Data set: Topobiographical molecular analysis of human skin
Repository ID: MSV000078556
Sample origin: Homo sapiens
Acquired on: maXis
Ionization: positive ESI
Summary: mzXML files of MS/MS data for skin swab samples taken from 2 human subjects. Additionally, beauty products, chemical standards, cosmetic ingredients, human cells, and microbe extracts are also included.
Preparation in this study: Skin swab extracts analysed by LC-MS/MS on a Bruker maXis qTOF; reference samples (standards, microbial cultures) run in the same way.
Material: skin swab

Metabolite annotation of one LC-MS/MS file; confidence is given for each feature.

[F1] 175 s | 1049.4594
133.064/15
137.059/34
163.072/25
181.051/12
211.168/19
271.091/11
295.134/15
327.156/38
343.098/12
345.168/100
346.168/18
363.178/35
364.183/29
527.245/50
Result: Composition C52H73O22+; not identified further. Class: Lignan glycosides. Confidence 0.97.
Candidates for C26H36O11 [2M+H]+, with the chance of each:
  Secoisolariciresinol monoglucoside, COc1cc(CC(CO)C(COC2OC(CO)C(O)C(O)C2O)Cc2ccc(O)c(OC)c2)ccc1O: 30%
  COc1cc(CC(CO)C(CO)Cc2ccc(OC3OC(CO)C(O)C(O)C3O)c(OC)c2)ccc1O: 5%
  other: 65%
Peak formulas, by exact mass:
  363.178 = C20H27O6+
  345.168 = C20H25O5+
  327.156 = C20H23O4+
  211.168 = C13H23O2+
  137.059 = C8H9O2+
  133.064 = C9H9O+

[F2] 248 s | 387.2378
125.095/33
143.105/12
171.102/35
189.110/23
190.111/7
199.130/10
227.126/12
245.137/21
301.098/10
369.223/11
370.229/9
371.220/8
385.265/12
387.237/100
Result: Composition C20H35O7+; not identified further. This ion alone may not settle the call. Confidence 0.95.
Peak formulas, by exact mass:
  387.237 = precursor
  369.223 = C20H33O6+ loss of H2O
  245.137 = C12H21O5+ loss of C8H14O2
  227.126 = C12H19O4+ loss of C8H16O3
  199.130 = C11H19O3+ loss of C9H16O4
  189.110 = C9H17O4+ loss of C11H18O3
  171.102 = C9H15O3+
  143.105 = C8H15O2+
  125.095 = C8H13O+

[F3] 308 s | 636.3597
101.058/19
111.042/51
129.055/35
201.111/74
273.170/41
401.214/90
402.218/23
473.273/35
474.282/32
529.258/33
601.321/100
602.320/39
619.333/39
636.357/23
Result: Composition C30H54NO13+; not identified further. Confidence 0.98.
Peak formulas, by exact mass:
  636.357 = precursor
  619.333 = C30H51O13+ loss of NH3
  602.320 = C29H48NO12+ loss of CH6O
  601.321 = C30H49O12+ loss of H2O + NH3
  474.282 = C27H40NO6+ loss of C3H14O7
  473.273 = C24H41O9+ loss of C6H13NO4
  401.214 = C20H33O8+
  273.170 = C14H25O5+
  201.111 = C10H17O4+
  129.055 = C6H9O3+
  111.042 = C6H7O2+
  101.058 = C5H9O2+

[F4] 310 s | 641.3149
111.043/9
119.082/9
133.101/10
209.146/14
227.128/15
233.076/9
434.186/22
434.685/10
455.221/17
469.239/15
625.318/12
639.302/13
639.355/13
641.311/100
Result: Ion C30H50NaO13+, likely [M+Na]+ of C30H50O13; structure open. This ion alone may not settle the call. Confidence 0.91.
Peak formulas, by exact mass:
  641.311 = precursor
  233.076 = C11H14NaO4+
  227.128 = C12H19O4+
  133.101 = C10H13+
  111.043 = C6H7O2+

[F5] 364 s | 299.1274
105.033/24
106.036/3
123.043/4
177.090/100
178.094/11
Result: Ion C18H19O4+, likely [M+H]+ of C18H18O4; structure open. Class: Benzene and substituted derivatives. Confidence 0.99.
Candidates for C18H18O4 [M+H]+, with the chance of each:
  4-benzoyloxybutyl benzoate, O=C(OCCCCOC(=O)c1ccccc1)c1ccccc1: 17%
  3-benzoyloxybutyl benzoate, CC(CCOC(=O)c1ccccc1)OC(=O)c1ccccc1: 8%
  other: 75%
Peak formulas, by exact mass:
  177.090 = C11H13O2+ loss of C7H6O2
  123.043 = C7H7O2+ loss of C11H12O2
  105.033 = C7H5O+ loss of C11H14O3

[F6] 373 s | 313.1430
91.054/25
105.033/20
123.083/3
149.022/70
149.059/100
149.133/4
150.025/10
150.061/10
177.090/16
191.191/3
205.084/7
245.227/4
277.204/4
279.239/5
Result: Ion C19H21O4+, likely [M+H]+ of C19H20O4; structure open. Confidence 0.91.
Candidates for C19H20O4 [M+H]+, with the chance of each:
  Neopentyl glycol dibenzoate, CC(C)(COC(=O)c1ccccc1)COC(=O)c1ccccc1: 18%
  Benzyl butyl phthalate, CCCCOC(=O)c1ccccc1C(=O)OCc1ccccc1: 9%
  other: 73%
Peak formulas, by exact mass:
  205.084 = C12H13O3+ loss of C7H8O
  177.090 = C11H13O2+ loss of C8H8O2
  149.133 = C11H17+ loss of C8H4O4
  149.059 = C9H9O2+ loss of C10H12O2
  149.022 = C8H5O3+ loss of C11H16O
  105.033 = C7H5O+
  91.054 = C7H7+

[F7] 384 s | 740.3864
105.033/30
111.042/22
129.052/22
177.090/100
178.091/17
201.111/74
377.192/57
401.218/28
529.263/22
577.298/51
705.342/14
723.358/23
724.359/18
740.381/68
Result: Composition C37H58NO14+; not identified further. Confidence 0.92.
Peak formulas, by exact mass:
  740.381 = precursor
  723.358 = C37H55O14+ loss of NH3
  705.342 = C37H53O13+ loss of H2O + NH3
  577.298 = C31H45O10+ loss of C6H13NO4
  529.263 = C26H41O11+
  201.111 = C10H17O4+
  177.090 = C11H13O2+
  111.042 = C6H7O2+
  105.033 = C7H5O+

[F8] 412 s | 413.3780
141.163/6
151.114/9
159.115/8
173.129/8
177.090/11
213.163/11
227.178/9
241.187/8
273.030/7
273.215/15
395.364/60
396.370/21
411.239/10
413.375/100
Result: Composition C29H49O+; not identified further. Confidence 0.95.
Candidates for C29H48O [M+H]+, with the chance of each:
  24-Methylenelophenol, C=C(CCC(C)C1CCC2C3=CCC4C(C)C(O)CCC4(C)C3CCC21C)C(C)C: 23%
  CC(C)CCCC(C)C1CCC2C3=CC=C4CCC(O)CCC4(C)C(CCC21C)C3: 5%
  other: 72%
Peak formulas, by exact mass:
  413.375 = precursor
  395.364 = C29H47+ loss of H2O
  227.178 = C17H23+ loss of C12H26O
  213.163 = C16H21+
  159.115 = C12H15+
  141.163 = C10H21+

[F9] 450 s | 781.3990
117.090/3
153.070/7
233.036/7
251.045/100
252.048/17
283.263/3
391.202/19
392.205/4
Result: Composition C44H63O8P2+; not identified further. Class: Organic phosphoric acids and derivatives. Confidence 1.00.
Candidates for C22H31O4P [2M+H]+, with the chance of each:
  Isodecyl diphenyl phosphate, CC(C)CCCCCCCOP(=O)(Oc1ccccc1)Oc1ccccc1: 30%
  decyl diphenyl phosphate, CCCCCCCCCCOP(=O)(Oc1ccccc1)Oc1ccccc1: 11%
  diphenyl 2-propylheptyl phosphate, CCCCCC(CCC)COP(=O)(Oc1ccccc1)Oc1ccccc1: 3%
  3,7-dimethyloctyl diphenyl phosphate, CC(C)CCCC(C)CCOP(=O)(Oc1ccccc1)Oc1ccccc1: 3%
  other: 53%
Peak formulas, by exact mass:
  153.070 = C12H9+

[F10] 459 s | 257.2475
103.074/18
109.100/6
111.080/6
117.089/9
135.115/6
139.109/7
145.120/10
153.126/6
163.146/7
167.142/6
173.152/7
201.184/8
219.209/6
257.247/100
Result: Composition C16H33O2+; not identified further. Class: Fatty Acyls. Confidence 0.97.
Candidates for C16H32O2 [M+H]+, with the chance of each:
  Methyl pentadecanoate, CCCCCCCCCCCCCCC(=O)OC: 23%
  other: 77%
Peak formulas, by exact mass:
  257.247 = precursor
  201.184 = C12H25O2+ loss of C4H8
  173.152 = C10H21O2+ loss of C6H12
  145.120 = C8H17O2+ loss of C8H16
  135.115 = C10H15+ loss of C6H18O2
  117.089 = C6H13O2+ loss of C10H20
  111.080 = C7H11O+ loss of C9H22O
  109.100 = C8H13+ loss of C8H20O2
  103.074 = C5H11O2+ loss of C11H22

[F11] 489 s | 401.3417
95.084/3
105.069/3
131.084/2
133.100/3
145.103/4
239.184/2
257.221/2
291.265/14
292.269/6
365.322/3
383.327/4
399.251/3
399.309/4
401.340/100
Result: Composition C27H45O2+; not identified further. Confidence 0.93.
Candidates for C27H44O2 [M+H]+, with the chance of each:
  alfacalcidol, C=C1C(=CC=C2CCCC3(C)C2CCC3C(C)CCCC(C)C)CC(O)CC1O: 30%
  CC1=C(C=CC2=CCCC3(C)C2CCC3C(C)CCCC(C)C)CC(O)CC1O: 5%
  CC(C)CCCC(C)C1CCC2C3C(C=O)=C4CC(O)CCC4(C)C3CCC12C: 4%
  other: 61%
Peak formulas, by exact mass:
  401.340 = precursor
  383.327 = C27H43O+ loss of H2O
  365.322 = C27H41+ loss of 2 H2O
  291.265 = C20H35O+ loss of C7H10O
  133.100 = C10H13+
  131.084 = C10H11+
  105.069 = C8H9+
  95.084 = C7H11+

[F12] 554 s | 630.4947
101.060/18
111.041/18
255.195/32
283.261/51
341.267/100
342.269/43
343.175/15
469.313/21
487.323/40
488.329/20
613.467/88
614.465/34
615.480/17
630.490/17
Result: Composition C35H68NO8+; not identified further. Confidence 0.93.
Peak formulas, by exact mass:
  630.490 = precursor
  614.465 = C34H64NO8+ loss of CH4
  613.467 = C35H65O8+ loss of NH3
  487.323 = C26H47O8+ loss of C9H21N
  343.175 = C17H27O7+
  341.267 = C20H37O4+
  283.261 = C18H35O2+
  255.195 = C15H27O3+
  101.060 = C5H9O2+
